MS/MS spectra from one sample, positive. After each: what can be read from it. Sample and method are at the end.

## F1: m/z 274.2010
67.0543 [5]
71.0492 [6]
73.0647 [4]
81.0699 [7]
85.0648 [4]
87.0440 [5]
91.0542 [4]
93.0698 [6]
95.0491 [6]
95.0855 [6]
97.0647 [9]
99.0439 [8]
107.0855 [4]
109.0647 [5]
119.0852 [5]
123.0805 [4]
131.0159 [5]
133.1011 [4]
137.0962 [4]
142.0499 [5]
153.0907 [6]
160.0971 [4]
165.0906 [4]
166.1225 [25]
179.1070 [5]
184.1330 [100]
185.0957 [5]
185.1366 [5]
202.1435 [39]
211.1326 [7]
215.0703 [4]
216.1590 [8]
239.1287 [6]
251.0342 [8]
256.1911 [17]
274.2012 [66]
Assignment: Composition C14H28NO4+; not identified further. Confidence 0.99. Retention time: 163 s.
Peak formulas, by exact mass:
- m/z 274.2012 C14H28NO4+ (precursor)
- m/z 256.1911 C14H26NO3+ (H2O lost)
- m/z 216.1590 C11H22NO3+ (C3H6O lost)
- m/z 211.1326 C12H19O3+ (C2H9NO lost)
- m/z 202.1435 C10H20NO3+ (C4H8O lost)
- m/z 184.1330 C10H18NO2+ (C4H10O2 lost)
- m/z 179.1070 C11H15O2+ (C3H13NO2 lost)
- m/z 142.0499 C6H8NO3+
- m/z 137.0962 C9H13O+
- m/z 133.1011 C10H13+
- m/z 123.0805 C8H11O+
- m/z 119.0852 C9H11+
- m/z 109.0647 C7H9O+
- m/z 107.0855 C8H11+
- m/z 99.0439 C5H7O2+
- m/z 97.0647 C6H9O+
- m/z 95.0855 C7H11+
- m/z 95.0491 C6H7O+
- m/z 93.0698 C7H9+
- m/z 91.0542 C7H7+
- m/z 87.0440 C4H7O2+
- m/z 81.0699 C6H9+
- m/z 71.0492 C4H7O+
- m/z 67.0543 C5H7+

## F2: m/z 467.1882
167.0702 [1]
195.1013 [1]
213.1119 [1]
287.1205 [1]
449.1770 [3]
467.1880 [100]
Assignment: C21H32NaO10+; most likely C21H32O10 as [M+Na]+. No structure assigned. Confidence 0.96. Retention time: 163 s.
Peak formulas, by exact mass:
- m/z 467.1880 C21H32NaO10+ (precursor)
- m/z 449.1770 C21H30NaO9+ (H2O lost)
- m/z 213.1119 C11H17O4+
- m/z 195.1013 C11H15O3+
- m/z 167.0702 C9H11O3+

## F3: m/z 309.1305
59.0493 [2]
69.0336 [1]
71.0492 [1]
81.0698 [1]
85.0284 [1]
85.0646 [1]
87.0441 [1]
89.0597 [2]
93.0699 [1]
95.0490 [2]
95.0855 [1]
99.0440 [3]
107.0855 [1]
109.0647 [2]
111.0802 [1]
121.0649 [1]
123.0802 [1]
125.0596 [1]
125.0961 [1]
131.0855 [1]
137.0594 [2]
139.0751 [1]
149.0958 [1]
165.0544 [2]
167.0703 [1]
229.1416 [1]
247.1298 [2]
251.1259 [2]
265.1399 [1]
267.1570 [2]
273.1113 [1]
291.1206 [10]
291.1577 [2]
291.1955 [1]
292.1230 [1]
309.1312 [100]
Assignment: C14H22NaO6+; most likely C14H22O6 as [M+Na]+. No structure assigned. Confidence 0.93. Retention time: 168 s.
Peak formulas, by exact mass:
- m/z 309.1312 C14H22NaO6+ (precursor)
- m/z 291.1206 C14H20NaO5+ (H2O lost)
- m/z 265.1399 C13H22NaO4+ (CO2 lost)
- m/z 251.1259 C12H20NaO4+ (C2H2O2 lost)
- m/z 247.1298 C13H20NaO3+ (CH2O3 lost)
- m/z 167.0703 C9H11O3+
- m/z 165.0544 C9H9O3+
- m/z 149.0958 C10H13O+
- m/z 139.0751 C8H11O2+
- m/z 137.0594 C8H9O2+
- m/z 131.0855 C10H11+
- m/z 125.0961 C8H13O+
- m/z 125.0596 C7H9O2+
- m/z 123.0802 C8H11O+
- m/z 121.0649 C8H9O+
- m/z 111.0802 C7H11O+
- m/z 109.0647 C7H9O+
- m/z 107.0855 C8H11+
- m/z 99.0440 C5H7O2+
- m/z 95.0855 C7H11+
- m/z 95.0490 C6H7O+
- m/z 93.0699 C7H9+
- m/z 89.0597 C4H9O2+
- m/z 87.0441 C4H7O2+
- m/z 85.0646 C5H9O+
- m/z 85.0284 C4H5O2+
- m/z 81.0698 C6H9+
- m/z 71.0492 C4H7O+
- m/z 69.0336 C4H5O+
- m/z 59.0493 C3H7O+

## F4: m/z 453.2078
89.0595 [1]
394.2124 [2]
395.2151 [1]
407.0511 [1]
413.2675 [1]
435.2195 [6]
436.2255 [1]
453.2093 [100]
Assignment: No annotation. Retention time: 168 s.

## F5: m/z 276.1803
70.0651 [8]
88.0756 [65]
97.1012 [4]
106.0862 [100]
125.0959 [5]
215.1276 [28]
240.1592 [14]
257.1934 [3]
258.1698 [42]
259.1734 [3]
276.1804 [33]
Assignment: C13H26NO5+; most likely C13H25NO5 as [M+H]+. No structure assigned. Confidence 1.00. Retention time: 173 s.
Chance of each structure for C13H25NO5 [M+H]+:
- 19% O=C(O)CCCCCCCC(=O)OCCNCCO (in silico)
- 5% O=C(O)CCCCCCCC(=O)N(CCO)CCO (in silico)
- 76% not listed
Peak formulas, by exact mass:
- m/z 276.1804 C13H26NO5+ (precursor)
- m/z 258.1698 C13H24NO4+ (H2O lost)
- m/z 240.1592 C13H22NO3+ (2 H2O lost)
- m/z 215.1276 C11H19O4+ (C2H7NO lost)
- m/z 125.0959 C8H13O+
- m/z 106.0862 C4H12NO2+
- m/z 88.0756 C4H10NO+
- m/z 70.0651 C4H8N+

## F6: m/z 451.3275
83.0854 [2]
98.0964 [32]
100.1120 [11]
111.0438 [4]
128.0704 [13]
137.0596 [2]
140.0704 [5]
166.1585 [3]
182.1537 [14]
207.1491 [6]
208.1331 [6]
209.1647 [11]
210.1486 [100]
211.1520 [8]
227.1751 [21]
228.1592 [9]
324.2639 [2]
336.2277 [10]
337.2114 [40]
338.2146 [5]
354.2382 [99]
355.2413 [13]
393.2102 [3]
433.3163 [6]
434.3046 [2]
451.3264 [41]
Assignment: C24H43N4O4+; most likely C24H42N4O4 as [M+H]+. No structure assigned. Class: Lactams. Confidence 0.84. Retention time: 179 s.
Chance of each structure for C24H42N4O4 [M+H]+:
- 15% O=C1CCCCC(=O)NCCCCCCNC(=O)CCCCC(=O)NCCCCC=CN1 (in silico)
- 85% not listed
Peak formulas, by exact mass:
- m/z 451.3264 C24H43N4O4+ (precursor)
- m/z 433.3163 C24H41N4O3+ (H2O lost)
- m/z 354.2382 C18H32N3O4+ (C6H11N lost)
- m/z 337.2114 C18H29N2O4+
- m/z 336.2277 C18H30N3O3+
- m/z 228.1592 C12H22NO3+
- m/z 227.1751 C12H23N2O2+
- m/z 210.1486 C12H20NO2+
- m/z 209.1647 C12H21N2O+
- m/z 208.1331 C12H18NO2+
- m/z 207.1491 C12H19N2O+
- m/z 182.1537 C11H20NO+
- m/z 140.0704 C7H10NO2+
- m/z 128.0704 C6H10NO2+
- m/z 111.0438 C6H7O2+
- m/z 100.1120 C6H14N+
- m/z 98.0964 C6H12N+

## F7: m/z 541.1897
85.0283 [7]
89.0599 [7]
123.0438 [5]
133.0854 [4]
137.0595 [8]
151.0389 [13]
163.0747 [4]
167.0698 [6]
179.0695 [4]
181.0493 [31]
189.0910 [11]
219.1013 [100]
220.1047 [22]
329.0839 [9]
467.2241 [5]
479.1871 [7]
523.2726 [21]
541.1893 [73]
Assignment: C23H34NaO13+; most likely C23H34O13 as [M+Na]+. No structure assigned. Confidence 0.96. Retention time: 185 s.
Peak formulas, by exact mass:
- m/z 541.1893 C23H34NaO13+ (precursor)
- m/z 479.1871 C22H32NaO10+ (CH2O3 lost)
- m/z 329.0839 C12H18NaO9+
- m/z 219.1013 C13H15O3+
- m/z 189.0910 C12H13O2+
- m/z 181.0493 C9H9O4+
- m/z 167.0698 C9H11O3+
- m/z 163.0747 C10H11O2+
- m/z 151.0389 C8H7O3+
- m/z 137.0595 C8H9O2+
- m/z 133.0854 C6H13O3+
- m/z 123.0438 C7H7O2+
- m/z 89.0599 C4H9O2+
- m/z 85.0283 C4H5O2+

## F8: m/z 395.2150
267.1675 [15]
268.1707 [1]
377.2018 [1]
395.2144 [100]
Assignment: C18H32N2NaO6+; most likely C18H32N2O6 as [M+Na]+. No structure assigned. Confidence 0.91. Retention time: 187 s.
Chance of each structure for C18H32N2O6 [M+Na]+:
- 20% O=C(O)CCCCC(=O)NCCCCCCNC(=O)CCCCC(=O)O
- 80% not listed
Peak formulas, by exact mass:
- m/z 395.2144 C18H32N2NaO6+ (precursor)
- m/z 267.1675 C12H24N2NaO3+

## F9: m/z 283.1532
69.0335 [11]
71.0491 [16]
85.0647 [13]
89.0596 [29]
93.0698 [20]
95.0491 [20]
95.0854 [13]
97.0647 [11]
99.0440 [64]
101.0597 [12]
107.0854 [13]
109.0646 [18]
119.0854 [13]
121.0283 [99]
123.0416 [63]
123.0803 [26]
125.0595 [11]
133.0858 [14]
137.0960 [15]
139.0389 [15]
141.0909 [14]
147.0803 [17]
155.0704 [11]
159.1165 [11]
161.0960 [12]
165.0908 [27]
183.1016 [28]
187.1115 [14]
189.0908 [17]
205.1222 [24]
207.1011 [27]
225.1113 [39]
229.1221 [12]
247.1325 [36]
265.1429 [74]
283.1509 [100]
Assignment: Not annotated. Retention time: 187 s.

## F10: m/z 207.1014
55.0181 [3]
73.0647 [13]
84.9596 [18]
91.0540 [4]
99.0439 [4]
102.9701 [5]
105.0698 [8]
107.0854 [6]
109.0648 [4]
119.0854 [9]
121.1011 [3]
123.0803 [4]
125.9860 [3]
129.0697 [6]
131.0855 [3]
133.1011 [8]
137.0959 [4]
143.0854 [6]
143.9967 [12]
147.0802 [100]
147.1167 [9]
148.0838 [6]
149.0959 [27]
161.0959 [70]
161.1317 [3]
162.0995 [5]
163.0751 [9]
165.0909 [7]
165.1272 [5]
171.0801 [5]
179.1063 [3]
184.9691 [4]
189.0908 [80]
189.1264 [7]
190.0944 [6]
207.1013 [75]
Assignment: Composition C12H15O3+; not identified further. Confidence 1.00. Possibly an in-source product of F9. Retention time: 189 s.
Peak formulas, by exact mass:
- m/z 207.1013 C12H15O3+ (precursor)
- m/z 189.0908 C12H13O2+ (H2O lost)
- m/z 171.0801 C12H11O+ (2 H2O lost)
- m/z 165.0909 C10H13O2+ (C2H2O lost)
- m/z 163.0751 C10H11O2+ (C2H4O lost)
- m/z 161.0959 C11H13O+ (CH2O2 lost)
- m/z 149.0959 C10H13O+ (C2H2O2 lost)
- m/z 147.0802 C10H11O+ (C2H4O2 lost)
- m/z 143.0854 C11H11+ (CH2O2 + H2O lost)
- m/z 133.1011 C10H13+ (C2H2O3 lost)
- m/z 129.0697 C10H9+ (C2H6O3 lost)
- m/z 119.0854 C9H11+ (C3H4O3 lost)
- m/z 109.0648 C7H9O+ (C5H6O2 lost)
- m/z 107.0854 C8H11+
- m/z 105.0698 C8H9+
- m/z 99.0439 C5H7O2+
- m/z 91.0540 C7H7+
- m/z 73.0647 C4H9O+

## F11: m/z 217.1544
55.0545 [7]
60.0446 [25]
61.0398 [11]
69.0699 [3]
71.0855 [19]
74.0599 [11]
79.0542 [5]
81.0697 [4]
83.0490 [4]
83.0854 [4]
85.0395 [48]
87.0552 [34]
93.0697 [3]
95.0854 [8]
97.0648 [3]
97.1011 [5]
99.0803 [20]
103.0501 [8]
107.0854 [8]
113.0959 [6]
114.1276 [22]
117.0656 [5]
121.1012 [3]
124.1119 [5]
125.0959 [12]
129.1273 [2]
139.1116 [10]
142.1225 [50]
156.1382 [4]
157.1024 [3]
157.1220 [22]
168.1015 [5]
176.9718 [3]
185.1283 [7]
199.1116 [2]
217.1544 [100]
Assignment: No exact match. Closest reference: prima-1, O=C1C2CCN(CC2)C1(CO)CO ([M+NH4]+ 203.1390), shifted by +14.0157 (+CH2). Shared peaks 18, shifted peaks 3. So [M+NH4]+ of C10H17NO3. Most simply one more CH2 (methylated form or homolog), position undetermined. The scaffold is a hypothesis. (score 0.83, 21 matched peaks). Retention time: 192 s.
Peak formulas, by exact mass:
- m/z 217.1544 C10H21N2O3+ (precursor)
- m/z 185.1283 C9H17N2O2+ (CH4O lost)
- m/z 168.1015 C9H14NO2+ (CH7NO lost)
- m/z 157.1220 C9H17O2+ (CH4N2O lost)
- m/z 156.1382 C9H18NO+ (CH3NO2 lost)
- m/z 142.1225 C8H16NO+ (C2H5NO2 lost)
- m/z 139.1116 C9H15O+ (CH6N2O2 lost)
- m/z 125.0959 C8H13O+ (C2H8N2O2 lost)
- m/z 124.1119 C8H14N+ (C2H7NO3 lost)
- m/z 121.1012 C9H13+ (CH8N2O3 lost)
- m/z 114.1276 C7H16N+
- m/z 113.0959 C7H13O+
- m/z 107.0854 C8H11+
- m/z 103.0501 C3H7N2O2+
- m/z 99.0803 C6H11O+
- m/z 97.1011 C7H13+
- m/z 97.0648 C6H9O+
- m/z 95.0854 C7H11+
- m/z 93.0697 C7H9+
- m/z 87.0552 C3H7N2O+
- m/z 85.0395 C3H5N2O+
- m/z 83.0854 C6H11+
- m/z 83.0490 C5H7O+
- m/z 81.0697 C6H9+
- m/z 79.0542 C6H7+
- m/z 74.0599 C3H8NO+
- m/z 71.0855 C5H11+
- m/z 69.0699 C5H9+
- m/z 60.0446 C2H6NO+
- m/z 55.0545 C4H7+

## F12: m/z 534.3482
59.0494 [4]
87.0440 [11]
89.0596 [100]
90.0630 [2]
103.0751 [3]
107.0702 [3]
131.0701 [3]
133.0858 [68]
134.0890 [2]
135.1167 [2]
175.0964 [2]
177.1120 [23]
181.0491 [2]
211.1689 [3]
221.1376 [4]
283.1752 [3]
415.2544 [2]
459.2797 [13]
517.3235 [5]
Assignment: C23H52NO12+; most likely C23H48O12 as [M+NH4]+. No structure assigned. Class: Organooxygen compounds. Confidence 0.98. Retention time: 198 s.
Chance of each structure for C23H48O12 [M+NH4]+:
- 30% CC(O)COCCOCCOCCOCCOCCOCCOCCOCCOCCOCCO
- 28% COCCOCCOCCOCCOCCOCCOCCOCCOCCOCCOCCO
- 12% OCCCOCCOCCOCCOCCOCCOCCOCCOCCOCCOCCO
- 3% CC(CO)OCCOCCOCCOCCOCCOCCOCCOCCOCCOCCO (in silico)
- 27% not listed
Peak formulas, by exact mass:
- m/z 459.2797 C20H43O11+ (C3H9NO lost)
- m/z 177.1120 C8H17O4+
- m/z 133.0858 C6H13O3+
- m/z 89.0596 C4H9O2+
- m/z 87.0440 C4H7O2+
- m/z 59.0494 C3H7O+

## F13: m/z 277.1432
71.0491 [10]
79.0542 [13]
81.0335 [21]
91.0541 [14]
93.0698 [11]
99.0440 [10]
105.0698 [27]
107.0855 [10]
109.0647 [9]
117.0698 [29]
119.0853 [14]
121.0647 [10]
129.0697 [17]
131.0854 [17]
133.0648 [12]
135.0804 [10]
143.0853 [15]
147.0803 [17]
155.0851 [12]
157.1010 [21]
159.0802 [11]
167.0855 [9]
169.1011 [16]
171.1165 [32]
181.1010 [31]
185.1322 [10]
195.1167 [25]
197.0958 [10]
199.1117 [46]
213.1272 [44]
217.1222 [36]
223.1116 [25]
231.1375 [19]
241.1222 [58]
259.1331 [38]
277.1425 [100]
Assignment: Composition C16H21O4+; not identified further. Confidence 0.99. Retention time: 206 s.
Peak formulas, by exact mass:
- m/z 277.1425 C16H21O4+ (precursor)
- m/z 259.1331 C16H19O3+ (H2O lost)
- m/z 241.1222 C16H17O2+ (2 H2O lost)
- m/z 231.1375 C15H19O2+ (CH2O2 lost)
- m/z 223.1116 C16H15O+ (3 H2O lost)
- m/z 217.1222 C14H17O2+ (C2H4O2 lost)
- m/z 213.1272 C15H17O+ (CH2O2 + H2O lost)
- m/z 199.1117 C14H15O+ (C2H6O3 lost)
- m/z 197.0958 C14H13O+ (C2H8O3 lost)
- m/z 195.1167 C15H15+ (CH6O4 lost)
- m/z 185.1322 C14H17+ (C2H4O4 lost)
- m/z 181.1010 C14H13+ (C2H8O4 lost)
- m/z 171.1165 C13H15+
- m/z 169.1011 C13H13+
- m/z 167.0855 C13H11+
- m/z 159.0802 C11H11O+
- m/z 157.1010 C12H13+
- m/z 155.0851 C12H11+
- m/z 147.0803 C10H11O+
- m/z 143.0853 C11H11+
- m/z 135.0804 C9H11O+
- m/z 133.0648 C9H9O+
- m/z 131.0854 C10H11+
- m/z 129.0697 C10H9+
- m/z 121.0647 C8H9O+
- m/z 119.0853 C9H11+
- m/z 117.0698 C9H9+
- m/z 109.0647 C7H9O+
- m/z 107.0855 C8H11+
- m/z 105.0698 C8H9+
- m/z 99.0440 C5H7O2+
- m/z 93.0698 C7H9+
- m/z 91.0541 C7H7+
- m/z 81.0335 C5H5O+
- m/z 79.0542 C6H7+
- m/z 71.0491 C4H7O+

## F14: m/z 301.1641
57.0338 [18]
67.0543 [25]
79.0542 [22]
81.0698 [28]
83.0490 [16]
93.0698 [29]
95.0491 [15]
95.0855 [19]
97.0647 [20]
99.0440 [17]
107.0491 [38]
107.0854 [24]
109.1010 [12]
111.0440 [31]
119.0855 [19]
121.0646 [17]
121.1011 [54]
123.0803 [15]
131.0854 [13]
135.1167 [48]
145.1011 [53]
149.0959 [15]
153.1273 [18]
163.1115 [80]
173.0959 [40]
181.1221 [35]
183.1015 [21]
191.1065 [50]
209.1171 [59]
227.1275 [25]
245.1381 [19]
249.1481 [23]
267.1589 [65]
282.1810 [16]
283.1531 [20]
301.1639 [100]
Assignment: Composition C15H25O6+; not identified further. Confidence 0.93. Retention time: 207 s.
Peak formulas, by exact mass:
- m/z 301.1639 C15H25O6+ (precursor)
- m/z 283.1531 C15H23O5+ (H2O lost)
- m/z 245.1381 C12H21O5+ (C3H4O lost)
- m/z 227.1275 C12H19O4+ (C3H6O2 lost)
- m/z 209.1171 C12H17O3+ (C3H8O3 lost)
- m/z 191.1065 C12H15O2+
- m/z 183.1015 C10H15O3+
- m/z 181.1221 C11H17O2+
- m/z 173.0959 C12H13O+
- m/z 163.1115 C11H15O+
- m/z 153.1273 C10H17O+
- m/z 149.0959 C10H13O+
- m/z 145.1011 C11H13+
- m/z 135.1167 C10H15+
- m/z 131.0854 C10H11+
- m/z 123.0803 C8H11O+
- m/z 121.1011 C9H13+
- m/z 121.0646 C8H9O+
- m/z 119.0855 C9H11+
- m/z 111.0440 C6H7O2+
- m/z 109.1010 C8H13+
- m/z 107.0854 C8H11+
- m/z 107.0491 C7H7O+
- m/z 99.0440 C5H7O2+
- m/z 97.0647 C6H9O+
- m/z 95.0855 C7H11+
- m/z 95.0491 C6H7O+
- m/z 93.0698 C7H9+
- m/z 83.0490 C5H7O+
- m/z 81.0698 C6H9+
- m/z 79.0542 C6H7+
- m/z 67.0543 C5H7+
- m/z 57.0338 C3H5O+

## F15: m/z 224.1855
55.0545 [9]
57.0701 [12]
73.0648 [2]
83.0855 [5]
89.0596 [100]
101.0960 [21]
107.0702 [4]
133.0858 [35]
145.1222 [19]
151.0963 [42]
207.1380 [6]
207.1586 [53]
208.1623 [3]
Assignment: Best structure, with high confidence: Triethylene glycol monobutyl ether, CCCCOCCOCCOCCO (C10H22O4, [M+NH4]+). Class: Organooxygen compounds. Confidence 0.99. Retention time: 209 s.
Chance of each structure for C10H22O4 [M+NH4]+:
- 99% Triethylene glycol monobutyl ether, CCCCOCCOCCOCCO
- 1% not listed
Peak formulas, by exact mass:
- m/z 207.1586 C10H23O4+ (NH3 lost)
- m/z 151.0963 C6H15O4+ (*OCCOCCOCCO)
- m/z 145.1222 C8H17O2+ (*CCOCCOCCCC)
- m/z 101.0960 C6H13O+ (*CCOCCCC)
- m/z 89.0596 C4H9O2+ (*CCOCCO)
- m/z 83.0855 C6H11+
- m/z 57.0701 C4H9+ (*CCCC)
- m/z 55.0545 C4H7+

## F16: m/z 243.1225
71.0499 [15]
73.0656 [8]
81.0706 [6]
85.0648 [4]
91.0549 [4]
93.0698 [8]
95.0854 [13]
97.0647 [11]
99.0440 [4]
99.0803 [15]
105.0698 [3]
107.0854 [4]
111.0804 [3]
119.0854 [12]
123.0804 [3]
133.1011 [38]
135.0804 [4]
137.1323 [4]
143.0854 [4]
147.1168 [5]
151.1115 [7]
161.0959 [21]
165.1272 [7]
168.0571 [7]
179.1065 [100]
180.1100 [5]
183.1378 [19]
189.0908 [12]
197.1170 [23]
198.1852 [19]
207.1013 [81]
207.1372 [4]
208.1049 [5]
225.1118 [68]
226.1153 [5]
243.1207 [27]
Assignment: C12H19O5+; most likely C12H18O5 as [M+H]+. No structure assigned. Confidence 0.80. Retention time: 211 s.
Peak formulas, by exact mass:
- m/z 243.1207 C12H19O5+ (precursor)
- m/z 225.1118 C12H17O4+ (H2O lost)
- m/z 207.1013 C12H15O3+ (2 H2O lost)
- m/z 197.1170 C11H17O3+ (CH2O2 lost)
- m/z 189.0908 C12H13O2+ (3 H2O lost)
- m/z 179.1065 C11H15O2+ (CH2O2 + H2O lost)
- m/z 165.1272 C11H17O+ (CH2O4 lost)
- m/z 161.0959 C11H13O+ (CH6O4 lost)
- m/z 151.1115 C10H15O+ (C2H4O4 lost)
- m/z 147.1168 C11H15+ (CH4O5 lost)
- m/z 137.1323 C10H17+
- m/z 133.1011 C10H13+
- m/z 119.0854 C9H11+
- m/z 107.0854 C8H11+
- m/z 99.0803 C6H11O+
- m/z 99.0440 C5H7O2+
- m/z 97.0647 C6H9O+
- m/z 95.0854 C7H11+
- m/z 93.0698 C7H9+
- m/z 81.0706 C6H9+
- m/z 73.0656 C4H9O+
- m/z 71.0499 C4H7O+

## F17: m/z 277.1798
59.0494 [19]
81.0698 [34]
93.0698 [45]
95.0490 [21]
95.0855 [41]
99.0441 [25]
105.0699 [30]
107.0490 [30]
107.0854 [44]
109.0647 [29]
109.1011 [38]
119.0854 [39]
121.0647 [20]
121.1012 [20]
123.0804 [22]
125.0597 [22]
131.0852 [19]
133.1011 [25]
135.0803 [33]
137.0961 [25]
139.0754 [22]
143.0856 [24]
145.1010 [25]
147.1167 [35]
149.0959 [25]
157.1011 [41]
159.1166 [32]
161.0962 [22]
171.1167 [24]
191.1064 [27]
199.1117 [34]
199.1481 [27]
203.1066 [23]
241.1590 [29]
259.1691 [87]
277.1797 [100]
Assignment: Composition C17H25O3+; not identified further. Confidence 0.99. Retention time: 215 s.
Peak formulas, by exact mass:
- m/z 277.1797 C17H25O3+ (precursor)
- m/z 259.1691 C17H23O2+ (H2O lost)
- m/z 241.1590 C17H21O+ (2 H2O lost)
- m/z 203.1066 C13H15O2+ (C4H10O lost)
- m/z 199.1481 C15H19+ (C2H6O3 lost)
- m/z 199.1117 C14H15O+ (C3H10O2 lost)
- m/z 191.1064 C12H15O2+ (C5H10O lost)
- m/z 171.1167 C13H15+
- m/z 161.0962 C11H13O+
- m/z 159.1166 C12H15+
- m/z 157.1011 C12H13+
- m/z 149.0959 C10H13O+
- m/z 147.1167 C11H15+
- m/z 145.1010 C11H13+
- m/z 143.0856 C11H11+
- m/z 139.0754 C8H11O2+
- m/z 137.0961 C9H13O+
- m/z 135.0803 C9H11O+
- m/z 133.1011 C10H13+
- m/z 131.0852 C10H11+
- m/z 125.0597 C7H9O2+
- m/z 123.0804 C8H11O+
- m/z 121.1012 C9H13+
- m/z 121.0647 C8H9O+
- m/z 119.0854 C9H11+
- m/z 109.1011 C8H13+
- m/z 109.0647 C7H9O+
- m/z 107.0854 C8H11+
- m/z 107.0490 C7H7O+
- m/z 105.0699 C8H9+
- m/z 99.0441 C5H7O2+
- m/z 95.0855 C7H11+
- m/z 95.0490 C6H7O+
- m/z 93.0698 C7H9+
- m/z 81.0698 C6H9+
- m/z 59.0494 C3H7O+

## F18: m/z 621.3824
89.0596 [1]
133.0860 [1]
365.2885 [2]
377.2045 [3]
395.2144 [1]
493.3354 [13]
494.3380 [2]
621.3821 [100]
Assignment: C30H54N4NaO8+; most likely C30H54N4O8 as [M+Na]+. No structure assigned. This ion alone may not settle the call. Confidence 0.91. Retention time: 217 s.
Peak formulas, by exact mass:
- m/z 621.3821 C30H54N4NaO8+ (precursor)
- m/z 493.3354 C24H46N4NaO5+
- m/z 377.2045 C18H30N2NaO5+

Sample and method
Source given for the study: built environment
MS platform: Q Exactive
Extract: 50% ethanol
Material: vinyl surface swab
Method: C18 positive ESI Q Exactive Plus
Surface location: floor_addIfOfficeOrLab
Setting: office building
Dataset: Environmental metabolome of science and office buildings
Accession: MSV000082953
